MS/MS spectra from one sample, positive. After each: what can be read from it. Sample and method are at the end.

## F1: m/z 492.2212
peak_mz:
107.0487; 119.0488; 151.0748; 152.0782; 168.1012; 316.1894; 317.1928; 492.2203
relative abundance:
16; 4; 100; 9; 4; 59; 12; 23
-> Likely formula C25H33NO9 ([M+H]+, ion C25H34NO9+). Likely class: Organooxygen compounds. RT 2.7 min.
Peak assignments: 492.2203 C25H34NO9+ (precursor); 316.1894 C19H26NO3+; 151.0748 C9H11O2+; 119.0488 C8H7O+; 107.0487 C7H7O+

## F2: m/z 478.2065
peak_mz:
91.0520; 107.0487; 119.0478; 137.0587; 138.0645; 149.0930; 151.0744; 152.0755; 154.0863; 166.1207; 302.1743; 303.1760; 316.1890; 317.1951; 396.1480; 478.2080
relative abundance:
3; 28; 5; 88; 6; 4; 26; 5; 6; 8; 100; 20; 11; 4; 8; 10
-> Likely formula C24H31NO9 ([M+H]+, ion C24H32NO9+). Likely class: Organooxygen compounds. RT 2.7 min.
Peak assignments: 478.2080 C24H32NO9+ (precursor); 316.1890 C19H26NO3+; 302.1743 C18H24NO3+; 154.0863 C8H12NO2+; 151.0744 C9H11O2+; 137.0587 C8H9O2+; 119.0478 C8H7O+; 107.0487 C7H7O+

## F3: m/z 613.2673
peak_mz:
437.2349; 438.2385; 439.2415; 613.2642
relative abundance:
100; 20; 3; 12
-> The ion is C24H46NaO16+. Another ion of the same compound would help confirm this. RT 2.8 min.
Peak assignments: 613.2642 C24H46NaO16+ (precursor); 437.2349 C18H38NaO10+

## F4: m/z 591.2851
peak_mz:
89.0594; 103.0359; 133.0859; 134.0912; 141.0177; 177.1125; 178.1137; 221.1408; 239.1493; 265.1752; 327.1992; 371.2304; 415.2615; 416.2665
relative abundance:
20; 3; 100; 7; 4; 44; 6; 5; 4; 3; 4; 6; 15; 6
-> The ion is C24H47O16+. Likely class: Organooxygen compounds. RT 2.9 min.
Peak assignments: 327.1992 C14H31O8+; 239.1493 C10H23O6+; 133.0859 C6H13O3+; 89.0594 C4H9O2+

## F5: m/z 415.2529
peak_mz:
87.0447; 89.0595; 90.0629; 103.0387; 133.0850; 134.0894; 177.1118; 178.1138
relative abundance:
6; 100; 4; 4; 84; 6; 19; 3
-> C18H38O10, [M+H]+: Nonaethylene glycol or an isomer (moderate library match). OCCOCCOCCOCCOCCOCCOCCOCCOCCO. Class: Organic oxygen compounds > Organooxygen compounds. RT 3.0 min.
Peak assignments: 177.1118 C8H17O4+; 133.0850 C6H13O3+; 89.0595 C4H9O2+

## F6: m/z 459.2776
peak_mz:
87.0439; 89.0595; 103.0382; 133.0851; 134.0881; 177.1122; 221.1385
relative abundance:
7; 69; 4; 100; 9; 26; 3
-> Formula C20H42O11, ion [M+H]+. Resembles decaethylene glycol (OCCOCCOCCOCCOCCOCCOCCOCCOCCOCCO) but not peak for peak; possibly an isomer. Compound class: Organic oxygen compounds > Organooxygen compounds. RT 3.1 min.
Peak assignments: 221.1385 C10H21O5+; 177.1122 C8H17O4+; 133.0851 C6H13O3+; 89.0595 C4H9O2+; 87.0439 C4H7O2+

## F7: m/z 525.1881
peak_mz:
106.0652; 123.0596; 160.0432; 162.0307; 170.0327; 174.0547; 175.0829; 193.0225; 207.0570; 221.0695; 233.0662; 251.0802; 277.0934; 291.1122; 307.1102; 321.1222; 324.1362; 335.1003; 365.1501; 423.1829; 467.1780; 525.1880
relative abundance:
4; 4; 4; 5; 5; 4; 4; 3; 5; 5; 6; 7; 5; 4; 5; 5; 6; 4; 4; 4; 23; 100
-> Unassigned. RT 3.2 min.

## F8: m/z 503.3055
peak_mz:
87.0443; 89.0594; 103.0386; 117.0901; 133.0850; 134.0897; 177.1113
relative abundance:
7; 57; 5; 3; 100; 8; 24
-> [M+H]+ of undecaethylene glycol (C22H46O12); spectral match. C(COCCOCCOCCOCCOCCOCCOCCOCCO)OCCOCCO Stereochemistry is not determined. Belongs to Organic oxygen compounds / Organooxygen compounds. RT 3.2 min.
Peak assignments: 177.1113 C8H17O4+ (piece *CCOCCOCCOCCO); 133.0850 C6H13O3+ (piece *CCOCCOCCO); 117.0901 C6H13O2+; 89.0594 C4H9O2+ (piece *CCOCCO); 87.0443 C4H7O2+

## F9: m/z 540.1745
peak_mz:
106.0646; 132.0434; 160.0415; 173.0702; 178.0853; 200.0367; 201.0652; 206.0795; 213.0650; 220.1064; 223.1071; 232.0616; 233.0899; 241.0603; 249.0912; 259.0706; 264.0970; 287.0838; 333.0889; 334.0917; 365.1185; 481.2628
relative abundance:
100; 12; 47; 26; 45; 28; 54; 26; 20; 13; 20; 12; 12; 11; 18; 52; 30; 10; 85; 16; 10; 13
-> Not annotated. RT 3.4 min.

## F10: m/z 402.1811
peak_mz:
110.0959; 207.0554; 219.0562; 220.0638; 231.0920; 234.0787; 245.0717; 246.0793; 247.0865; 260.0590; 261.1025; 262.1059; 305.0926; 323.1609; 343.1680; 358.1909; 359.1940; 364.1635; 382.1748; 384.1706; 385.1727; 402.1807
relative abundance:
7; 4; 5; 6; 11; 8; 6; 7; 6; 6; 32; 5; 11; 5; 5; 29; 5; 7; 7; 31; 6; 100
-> Level 2: moxifloxacin | C21H24FN3O4 | [M+H]+ | COc1c(N2CC3CCCNC3C2)c(F)cc2c(=O)c(C(=O)O)cn(C3CC3)c12 Regioisomers cannot be ruled out by MS2. Belongs to Organoheterocyclic compounds / Quinolines and derivatives. RT 3.5 min.
Peak assignments: 402.1807 C21H25FN3O4+ (precursor); 384.1706 C21H23FN3O3+ (loss of H2O); 382.1748 C21H24N3O4+ (loss of HF); 358.1909 C20H25FN3O2+ (loss of CO2); 305.0926 C15H14FN2O4+ (loss of C6H11N); 261.1025 C14H14FN2O2+; 260.0590 C13H9FN2O3+•; 247.0865 C13H12FN2O2+; 246.0793 C13H11FN2O2+•; 245.0717 C13H10FN2O2+; 231.0920 C13H12FN2O+; 220.0638 C11H9FN2O2+•; 219.0562 C11H8FN2O2+; 110.0959 C7H12N+

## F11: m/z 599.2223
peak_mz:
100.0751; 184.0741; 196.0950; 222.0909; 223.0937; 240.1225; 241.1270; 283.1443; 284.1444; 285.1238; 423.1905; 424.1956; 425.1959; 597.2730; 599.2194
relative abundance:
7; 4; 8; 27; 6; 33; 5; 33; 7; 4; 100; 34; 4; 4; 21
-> Likely formula C30H34N2O11 ([M+H]+, ion C30H35N2O11+). RT 3.6 min.
Structure candidates for C30H34N2O11 [M+H]+, most likely first: COc1cc(OC2OC(C(=O)O)C(O)C(O)C2O)ccc1OCCNCC(O)COc1cccc2[nH]c3ccccc3c12 (in silico) (5%); COc1ccc(OC2OC(C(=O)O)C(O)C(O)C2O)cc1OCCNCC(O)COc1cccc2[nH]c3ccccc3c12 (in silico) (3%); COc1ccc(O)cc1OCCNCC(COc1cccc2[nH]c3ccccc3c12)OC1OC(C(=O)O)C(O)C(O)C1O (in silico) (3%); something else (89%)
Peak assignments: 599.2194 C30H35N2O11+ (precursor); 423.1905 C24H27N2O5+; 285.1238 C16H17N2O3+; 283.1443 C17H19N2O2+; 240.1225 C12H18NO4+; 222.0909 C15H12NO+; 196.0950 C10H14NO3+; 100.0751 C5H10NO+

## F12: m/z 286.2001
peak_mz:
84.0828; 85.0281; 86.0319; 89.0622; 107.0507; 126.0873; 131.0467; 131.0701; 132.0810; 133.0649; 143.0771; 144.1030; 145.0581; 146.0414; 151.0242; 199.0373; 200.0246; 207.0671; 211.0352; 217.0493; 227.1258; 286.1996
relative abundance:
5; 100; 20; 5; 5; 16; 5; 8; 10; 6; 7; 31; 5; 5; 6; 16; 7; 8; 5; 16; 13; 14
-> The ion is C15H28NO4+. Likely class: Fatty Acyls. RT 3.6 min.
Peak assignments: 286.1996 C15H28NO4+ (precursor); 227.1258 C12H19O4+ (loss of C3H9N); 133.0649 C9H9O+; 132.0810 C9H10N+; 131.0701 C6H11O3+; 85.0281 C4H5O2+

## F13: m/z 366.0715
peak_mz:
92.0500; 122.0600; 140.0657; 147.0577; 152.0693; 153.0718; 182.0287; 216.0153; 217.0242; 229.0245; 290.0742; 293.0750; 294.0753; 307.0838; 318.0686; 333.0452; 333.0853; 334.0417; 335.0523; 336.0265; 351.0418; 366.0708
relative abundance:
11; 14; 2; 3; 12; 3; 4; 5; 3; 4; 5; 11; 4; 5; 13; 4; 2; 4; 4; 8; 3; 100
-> The ion is C16H14F2N3O3S+. Likely class: Benzimidazoles. RT 3.8 min.
Structure candidates for C16H15F2N3O4S [M+H-H2O]+, most likely first: Pantoprazole, COc1ccnc(CS(=O)c2nc3cc(OC(F)F)ccc3[nH]2)c1OC (30%); something else (70%)
Peak assignments: 366.0708 C16H14F2N3O3S+ (precursor); 335.0523 C15H11F2N3O2S+•; 293.0750 C14H14FN2O2S+ (loss of C2FNO); 229.0245 C9H7F2N2OS+; 217.0242 C8H7F2N2OS+; 182.0287 C8H4F2N2O+•; 152.0693 C8H10NO2+

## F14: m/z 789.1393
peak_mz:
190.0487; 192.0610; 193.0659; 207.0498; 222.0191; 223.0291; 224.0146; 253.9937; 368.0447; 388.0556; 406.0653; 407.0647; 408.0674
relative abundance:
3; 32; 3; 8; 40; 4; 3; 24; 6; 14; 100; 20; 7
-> The ion is C32H30F4N6NaO8S2+. Likely class: Benzimidazoles. RT 3.8 min.

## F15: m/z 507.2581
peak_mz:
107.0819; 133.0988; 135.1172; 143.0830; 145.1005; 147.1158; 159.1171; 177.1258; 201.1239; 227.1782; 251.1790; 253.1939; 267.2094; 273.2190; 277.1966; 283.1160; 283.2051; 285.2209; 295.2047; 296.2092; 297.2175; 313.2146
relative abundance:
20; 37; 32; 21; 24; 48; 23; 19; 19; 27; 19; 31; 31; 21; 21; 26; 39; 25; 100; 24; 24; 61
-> The ion is C27H39O9+. Likely class: Steroids and steroid derivatives. RT 3.9 min.
Structure candidates, most likely first: Cortolone-3-glucuronide, CC12CC(OC3OC(C(=O)O)C(O)C(O)C3O)CCC1CCC1C2C(=O)CC2(C)C1CCC2(O)C(O)CO as [M+H-2H2O]+ (18%); CC12CCC(OC3OC(C(=O)O)C(O)C(O)C3O)CC1CCC1C2C(O)CC2(C)C1CCC2(O)C(=O)CO as [M+H-2H2O]+ (11%); CC12CC(=O)C3C(CCC4CC(OC5OC(C(=O)O)C(O)C(O)C5O)CCC43C)C1CCC2C(=O)CO as [M+H-H2O]+ (6%); CC12CC(=O)C3C(CCC4CC(O)CCC43C)C1CCC2C(=O)COC1OC(C(=O)O)C(O)C(O)C1O as [M+H-H2O]+ (4%); something else (61%)
Peak assignments: 313.2146 C21H29O2+; 295.2047 C21H27O+; 285.2209 C20H29O+; 283.2051 C20H27O+; 283.1160 C14H19O6+; 273.2190 C19H29O+; 267.2094 C20H27+; 253.1939 C19H25+; 251.1790 C19H23+; 227.1782 C17H23+; 177.1258 C12H17O+; 159.1171 C12H15+; 147.1158 C11H15+; 145.1005 C11H13+; 135.1172 C10H15+

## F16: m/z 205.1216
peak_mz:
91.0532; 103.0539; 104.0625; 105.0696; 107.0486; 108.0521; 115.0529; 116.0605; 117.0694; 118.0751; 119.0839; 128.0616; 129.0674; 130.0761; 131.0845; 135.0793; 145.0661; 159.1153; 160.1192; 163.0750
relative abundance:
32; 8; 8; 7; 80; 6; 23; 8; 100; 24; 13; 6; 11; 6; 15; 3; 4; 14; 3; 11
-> The ion is C13H17O2+. Likely class: Phenylpropanoic acids. RT 3.9 min.
Peak assignments: 163.0750 C10H11O2+ (loss of C3H6); 159.1153 C12H15+ (loss of CH2O2); 131.0845 C10H11+ (loss of C3H6O2); 117.0694 C9H9+ (loss of C4H8O2); 115.0529 C9H7+ (loss of C4H10O2); 107.0486 C7H7O+ (loss of C6H10O); 105.0696 C8H9+; 103.0539 C8H7+; 91.0532 C7H7+

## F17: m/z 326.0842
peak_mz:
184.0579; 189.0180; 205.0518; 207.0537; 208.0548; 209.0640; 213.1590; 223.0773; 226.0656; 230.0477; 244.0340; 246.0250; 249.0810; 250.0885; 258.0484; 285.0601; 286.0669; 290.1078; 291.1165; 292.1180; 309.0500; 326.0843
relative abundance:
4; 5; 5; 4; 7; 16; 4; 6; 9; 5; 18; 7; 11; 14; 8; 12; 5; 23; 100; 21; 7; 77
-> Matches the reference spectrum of Midazolam. Formula C18H13ClFN3, ion [M+H]+, structure Cc1ncc2n1-c1ccc(Cl)cc1C(c1ccccc1F)=NC2. No standard was run, so an isomer is possible. RT 4.0 min.
Peak assignments: 326.0843 C18H14ClFN3+ (precursor); 291.1165 C18H14FN3+•; 290.1078 C18H13FN3+ (loss of HCl); 258.0484 C15H10ClFN+ (loss of C3H4N2); 250.0885 C16H11FN2+•; 249.0810 C16H10FN2+ (loss of C2H4ClN); 230.0477 C12H9ClN3+ (piece *C1=NCc2cnc(C)n2-c2ccc(Cl)cc21); 208.0548 C14H7FN+; 205.0518 C11H10ClN2+

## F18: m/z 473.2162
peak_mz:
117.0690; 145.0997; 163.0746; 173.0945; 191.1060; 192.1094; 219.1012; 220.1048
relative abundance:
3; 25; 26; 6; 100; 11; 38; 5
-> The ion is C26H33O8+. Likely class: Phenylpropanoic acids. RT 4.1 min.
Peak assignments: 219.1012 C13H15O3+; 191.1060 C12H15O2+; 173.0945 C12H13O+; 163.0746 C10H11O2+; 145.0997 C11H13+

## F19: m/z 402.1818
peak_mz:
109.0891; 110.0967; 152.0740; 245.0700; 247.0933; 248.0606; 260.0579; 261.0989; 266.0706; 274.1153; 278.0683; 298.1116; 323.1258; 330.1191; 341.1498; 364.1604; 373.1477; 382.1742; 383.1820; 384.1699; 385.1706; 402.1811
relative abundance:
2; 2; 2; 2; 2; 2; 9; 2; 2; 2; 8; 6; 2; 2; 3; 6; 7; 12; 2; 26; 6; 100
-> The ion is best explained as C21H25FN3O4+. RT 4.3 min.
Peak assignments: 402.1811 C21H25FN3O4+ (precursor); 384.1699 C21H23FN3O3+ (loss of H2O); 382.1742 C21H24N3O4+ (loss of HF); 341.1498 C19H21N2O4+ (loss of C2H4FN); 323.1258 C20H19O4+ (loss of CH6FN3); 298.1116 C17H15FN2O2+•; 278.0683 C13H11FN2O4+•; 260.0579 C13H9FN2O3+•; 245.0700 C13H10FN2O2+; 110.0967 C7H12N+

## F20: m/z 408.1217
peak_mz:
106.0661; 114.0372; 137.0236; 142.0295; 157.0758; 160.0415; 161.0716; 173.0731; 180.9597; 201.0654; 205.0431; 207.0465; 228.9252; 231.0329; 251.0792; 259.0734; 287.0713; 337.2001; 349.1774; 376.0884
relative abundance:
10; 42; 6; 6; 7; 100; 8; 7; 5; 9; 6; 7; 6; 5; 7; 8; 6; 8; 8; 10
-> The ion is C18H22N3O6S+. RT 4.4 min.
Peak assignments: 259.0734 C10H15N2O4S+; 251.0792 C15H11N2O2+; 207.0465 C11H11O2S+; 205.0431 C10H9N2OS+; 201.0654 C11H9N2O2+; 173.0731 C7H13N2OS+; 160.0415 C6H10NO2S+; 157.0758 C10H9N2+; 137.0236 C7H5O3+; 114.0372 C5H8NS+

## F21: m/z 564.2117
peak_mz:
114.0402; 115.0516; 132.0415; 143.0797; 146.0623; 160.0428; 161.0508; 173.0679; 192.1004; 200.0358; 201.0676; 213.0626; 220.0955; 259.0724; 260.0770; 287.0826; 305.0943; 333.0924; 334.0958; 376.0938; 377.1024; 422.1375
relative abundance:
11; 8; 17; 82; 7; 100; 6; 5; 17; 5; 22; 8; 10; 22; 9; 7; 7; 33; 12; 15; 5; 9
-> Likely formula C25H33N5O8S ([M+H]+, ion C25H34N5O8S+). RT 4.5 min.
Structure candidates for C25H33N5O8S [M+H]+, most likely first: CCOC(=O)C(NC(=O)C(NC(=O)N1CCN(CC)C(=O)C1=O)c1ccccc1)C1NC(C(=O)O)C(C)(C)S1 (in silico) (22%); something else (78%)
Peak assignments: 422.1375 C19H24N3O6S+; 376.0938 C17H18N3O5S+; 287.0826 C15H15N2O2S+; 220.0955 C12H14NO3+; 201.0676 C8H13N2O2S+; 192.1004 C11H14NO2+; 160.0428 C6H10NO2S+; 146.0623 C6H12NOS+

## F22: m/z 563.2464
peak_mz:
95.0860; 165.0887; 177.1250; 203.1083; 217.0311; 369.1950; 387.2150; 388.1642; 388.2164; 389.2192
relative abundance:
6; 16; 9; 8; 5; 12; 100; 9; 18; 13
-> Likely formula C27H40O11 ([M+Na]+, ion C27H40NaO11+). RT 4.9 min.
Structure candidates for C27H40O11 [M+Na]+, most likely first: CC12CCC(OC3OC(C(=O)O)C(O)C(O)C3O)CC1CCC1C2C(=O)CC2(C)C1CCC2(O)C(=O)CO (14%); something else (86%)
Peak assignments: 387.2150 C23H31O5+; 217.0311 C6H10NaO7+; 177.1250 C10H18NaO+; 165.0887 C8H14NaO2+; 95.0860 C7H11+

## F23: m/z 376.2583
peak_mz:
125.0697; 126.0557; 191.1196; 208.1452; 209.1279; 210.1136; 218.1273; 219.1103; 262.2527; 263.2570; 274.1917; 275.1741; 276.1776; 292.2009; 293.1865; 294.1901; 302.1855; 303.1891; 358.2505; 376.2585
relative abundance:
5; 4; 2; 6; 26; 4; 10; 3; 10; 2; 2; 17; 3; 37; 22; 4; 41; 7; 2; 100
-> The ion is C21H34N3O3+. Likely class: Benzene and substituted derivatives. RT 5.5 min.
Peak assignments: 376.2585 C21H34N3O3+ (precursor); 302.1855 C17H24N3O2+ (loss of C4H10O); 293.1865 C16H25N2O3+ (loss of C5H9N); 292.2009 C16H26N3O2+ (loss of C5H8O); 275.1741 C16H23N2O2+; 262.2527 C18H32N+; 218.1273 C12H16N3O+; 209.1279 C11H17N2O2+; 208.1452 C13H20O2+•; 125.0697 C6H9N2O+

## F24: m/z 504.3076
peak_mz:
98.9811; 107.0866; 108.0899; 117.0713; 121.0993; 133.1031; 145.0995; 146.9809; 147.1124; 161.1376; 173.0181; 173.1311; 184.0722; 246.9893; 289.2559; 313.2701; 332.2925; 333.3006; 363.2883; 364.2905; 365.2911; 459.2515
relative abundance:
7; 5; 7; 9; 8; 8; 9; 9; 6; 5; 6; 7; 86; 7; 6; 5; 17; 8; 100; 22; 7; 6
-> The ion is C25H47NO7P+. Likely class: Glycerophospholipids. RT 6.5 min.
Peak assignments: 363.2883 C23H39O3+; 332.2925 C22H38NO+; 184.0722 C5H15NO4P+; 173.1311 C13H17+

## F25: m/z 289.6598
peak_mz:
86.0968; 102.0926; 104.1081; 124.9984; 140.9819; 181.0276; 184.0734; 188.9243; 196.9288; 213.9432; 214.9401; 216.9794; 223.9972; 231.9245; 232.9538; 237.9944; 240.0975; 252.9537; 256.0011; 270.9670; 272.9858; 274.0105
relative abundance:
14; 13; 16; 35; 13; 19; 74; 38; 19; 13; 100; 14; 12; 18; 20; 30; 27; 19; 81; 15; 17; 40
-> Not annotated. RT 6.7 min.

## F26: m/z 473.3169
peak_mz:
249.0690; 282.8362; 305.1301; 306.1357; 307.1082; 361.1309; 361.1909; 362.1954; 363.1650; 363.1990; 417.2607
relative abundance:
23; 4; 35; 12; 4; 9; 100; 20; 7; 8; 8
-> Likely formula C29H45O3P ([M+H]+, ion C29H46O3P+). Likely class: Benzene and substituted derivatives. RT 9.0 min.
Structure candidates for C29H45O3P [M+H]+, most likely first: CC(C)(C)c1ccc(OP(C)(=O)Oc2ccc(C(C)(C)C)cc2C(C)(C)C)c(C(C)(C)C)c1 (25%); bis(2,4-ditert-butylphenyl) methyl phosphite, COP(Oc1ccc(C(C)(C)C)cc1C(C)(C)C)Oc1ccc(C(C)(C)C)cc1C(C)(C)C (14%); Cc1cc(C(C)(C)C)c(OP(O)Oc2ccc(C(C)(C)C)cc2C(C)(C)C)c(C(C)(C)C)c1 (11%); something else (50%)
Peak assignments: 361.1909 C21H30O3P+; 305.1301 C17H22O3P+

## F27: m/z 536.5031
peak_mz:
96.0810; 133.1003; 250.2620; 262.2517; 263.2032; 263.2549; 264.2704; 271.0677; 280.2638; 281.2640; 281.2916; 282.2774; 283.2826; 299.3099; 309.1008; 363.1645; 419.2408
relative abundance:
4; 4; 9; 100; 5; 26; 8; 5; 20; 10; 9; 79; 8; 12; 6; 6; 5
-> Likely formula C34H65NO3 ([M+H]+, ion C34H66NO3+). Likely class: Sphingolipids. RT 10.0 min.
Peak assignments: 282.2774 C18H36NO+; 280.2638 C18H34NO+; 262.2517 C18H32N+; 133.1003 C10H13+; 96.0810 C6H10N+

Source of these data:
Source: Homo sapiens
Mass spectrometer: maXis
Material: plasma
Study: S aureus infection biomarkers
Keywords: GNPS, Metabolomics, plasma, human
